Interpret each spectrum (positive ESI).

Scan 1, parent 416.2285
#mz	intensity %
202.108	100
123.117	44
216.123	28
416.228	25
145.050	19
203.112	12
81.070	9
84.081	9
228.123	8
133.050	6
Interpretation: C20H34NO8+; most likely C20H33NO8 as [M+H]+. No structure assigned. (p = 0.91). Eluted at 2.6 min.
Ranked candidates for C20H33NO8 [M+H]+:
COC(=O)CCC(=O)OC1CC(C)(C)N(CCOC(=O)CCC(=O)O)C(C)(C)C1 (in silico), p=21%
something else, p=79%
Assigned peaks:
81.070 C6H9+
84.081 C5H10N+
123.117 C9H15+
133.050 C5H9O4+
145.050 C6H9O4+
202.108 C9H16NO4+
216.123 C10H18NO4+
228.123 C11H18NO4+
416.228 precursor

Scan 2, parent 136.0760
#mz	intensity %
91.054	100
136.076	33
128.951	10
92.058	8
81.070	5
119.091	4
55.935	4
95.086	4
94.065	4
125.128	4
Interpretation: Composition C8H10NO+; not identified further. Likely class: Benzene and substituted derivatives. (p = 0.99). Eluted at 2.0 min.
Assigned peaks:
81.070 C6H9+
91.054 C7H7+
136.076 precursor

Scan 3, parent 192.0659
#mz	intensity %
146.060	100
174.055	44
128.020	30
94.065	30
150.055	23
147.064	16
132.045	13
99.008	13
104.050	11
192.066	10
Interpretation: Composition C10H10NO3+; not identified further. (p = 1.00). Eluted at 0.6 min.
Assigned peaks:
94.065 C6H8N+
99.008 C4H3O3+
104.050 C7H6N+
132.045 C8H6NO+
146.060 C9H8NO+
150.055 C8H8NO2+
174.055 C10H8NO2+
192.066 precursor

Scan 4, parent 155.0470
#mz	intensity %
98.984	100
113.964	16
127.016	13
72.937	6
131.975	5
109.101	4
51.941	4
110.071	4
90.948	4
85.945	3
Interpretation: Composition C4H12O4P+; not identified further. Likely class: Organic phosphoric acids and derivatives. May be an in-source fragment. (p = 1.00). Eluted at 3.1 min.
Assigned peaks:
98.984 H4O4P+
127.016 C2H8O4P+

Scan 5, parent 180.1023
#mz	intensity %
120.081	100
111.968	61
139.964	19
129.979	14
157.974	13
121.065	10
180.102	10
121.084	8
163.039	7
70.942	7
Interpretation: [M+H]+ of C10H13NO2: Methyl l-phenylalaninate, COC(=O)C(N)Cc1ccccc1. Likely class: Carboxylic acids and derivatives. (p = 0.99). Eluted at 1.5 min.
Ranked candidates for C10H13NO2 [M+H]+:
Methyl l-phenylalaninate, COC(=O)C(N)Cc1ccccc1, p=99%
something else, p=1%
Assigned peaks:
120.081 C8H10N+ phenylalanine immonium
121.065 C8H9O+
180.102 precursor

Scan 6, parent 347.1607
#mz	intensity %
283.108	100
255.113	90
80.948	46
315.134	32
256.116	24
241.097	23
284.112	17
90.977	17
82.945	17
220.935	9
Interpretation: C18H23N2O5+; most likely C18H22N2O5 as [M+H]+. No structure assigned. (p = 0.98). Eluted at 3.7 min.
Assigned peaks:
241.097 C14H13N2O2+
255.113 C15H15N2O2+
283.108 C16H15N2O3+
315.134 C17H19N2O4+

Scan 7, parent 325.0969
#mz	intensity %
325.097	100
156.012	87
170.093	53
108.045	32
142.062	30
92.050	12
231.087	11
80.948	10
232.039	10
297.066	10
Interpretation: C13H17N4O4S+; most likely C13H16N4O4S as [M+H]+. No structure assigned. Likely class: Benzene and substituted derivatives. (p = 0.98). Eluted at 3.8 min.
Ranked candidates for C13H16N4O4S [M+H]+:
CCOc1nc(NS(=O)(=O)c2ccc(N)cc2)cc(OC)n1 (in silico), p=9%
CCOc1cc(NS(=O)(=O)c2ccc(N)cc2)nc(OC)n1 (in silico), p=5%
CCOc1cc(OC)nc(NS(=O)(=O)c2ccc(N)cc2)n1 (in silico), p=3%
something else, p=83%
Assigned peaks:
92.050 C6H6N+
108.045 C6H6NO+
142.062 C5H8N3O2+
156.012 C6H6NO2S+
170.093 C7H12N3O2+
231.087 C11H11N4O2+
232.039 C7H10N3O4S+
297.066 C11H13N4O4S+
325.097 precursor

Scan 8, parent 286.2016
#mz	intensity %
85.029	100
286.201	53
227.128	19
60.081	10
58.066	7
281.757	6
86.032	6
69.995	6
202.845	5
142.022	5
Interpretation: CAR 8:1, C15H27NO4, [M+H]+; acylcarnitine by its class-specific fragments. Double-bond position and branching are not determined. Eluted at 3.1 min.
Assigned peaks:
58.066 C3H8N+
60.081 C3H10N+
85.029 C4H5O2+
227.128 C12H19O4+
286.201 precursor

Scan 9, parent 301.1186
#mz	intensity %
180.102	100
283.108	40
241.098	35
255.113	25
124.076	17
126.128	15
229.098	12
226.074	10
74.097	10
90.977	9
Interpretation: Composition C16H17N2O4+; not identified further. (p = 0.97). Eluted at 3.2 min.
Assigned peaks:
124.076 C7H10NO+
180.102 C10H14NO2+
229.098 C13H13N2O2+
241.098 C14H13N2O2+
255.113 C15H15N2O2+
283.108 C16H15N2O3+

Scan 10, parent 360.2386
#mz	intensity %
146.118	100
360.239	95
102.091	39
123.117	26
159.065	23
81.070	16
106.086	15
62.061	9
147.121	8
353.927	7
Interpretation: C18H34NO6+; most likely C18H33NO6 as [M+H]+. No structure assigned. (p = 0.96). Eluted at 2.4 min.
Ranked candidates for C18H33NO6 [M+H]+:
COC(=O)CCC(=O)OC1CC(C)(C)N(OCC(C)(C)O)C(C)(C)C1, p=4%
CC(C)(O)CON1C(C)(C)CC(OC(=O)CCCC(=O)O)CC1(C)C, p=3%
CC1(C)CC(O)CC(C)(C)N1CCOCCOC(=O)CCCC(=O)O (in silico), p=3%
something else, p=90%
Assigned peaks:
62.061 C2H8NO+
81.070 C6H9+
102.091 C5H12NO+
106.086 C4H12NO2+
123.117 C9H15+
146.118 C7H16NO2+
159.065 C7H11O4+
360.239 precursor

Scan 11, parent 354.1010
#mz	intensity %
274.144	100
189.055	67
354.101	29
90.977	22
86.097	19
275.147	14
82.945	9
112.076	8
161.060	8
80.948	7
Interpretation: C16H20NO6S+; most likely C16H19NO6S as [M+H]+. No structure assigned. (p = 0.98). Eluted at 3.5 min.
Ranked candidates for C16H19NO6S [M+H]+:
O=C(C=CC=Cc1ccc(O)c(OS(=O)(=O)O)c1)N1CCCCC1 (in silico), p=11%
O=C(C=CC=Cc1ccc(OS(=O)(=O)O)c(O)c1)N1CCCCC1 (in silico), p=9%
something else, p=80%
Assigned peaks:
86.097 C5H12N+
112.076 C6H10NO+
161.060 C10H9O2+
189.055 C11H9O3+
274.144 C16H20NO3+
354.101 precursor

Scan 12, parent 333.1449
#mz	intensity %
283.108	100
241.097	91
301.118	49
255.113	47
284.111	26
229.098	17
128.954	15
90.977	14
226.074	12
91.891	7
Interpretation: C17H21N2O5+; most likely C17H20N2O5 as [M+H]+. No structure assigned. (p = 0.94). Eluted at 3.2 min.
Assigned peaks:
226.074 C13H10N2O2+•
229.098 C13H13N2O2+
241.097 C14H13N2O2+
255.113 C15H15N2O2+
283.108 C16H15N2O3+
301.118 C16H17N2O4+

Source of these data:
Organism or sample type: Homo sapiens
Acquired on: Q Exactive
Material: serum
Data set: U19 T1000 Serum Untargeted Metabolomics
Repository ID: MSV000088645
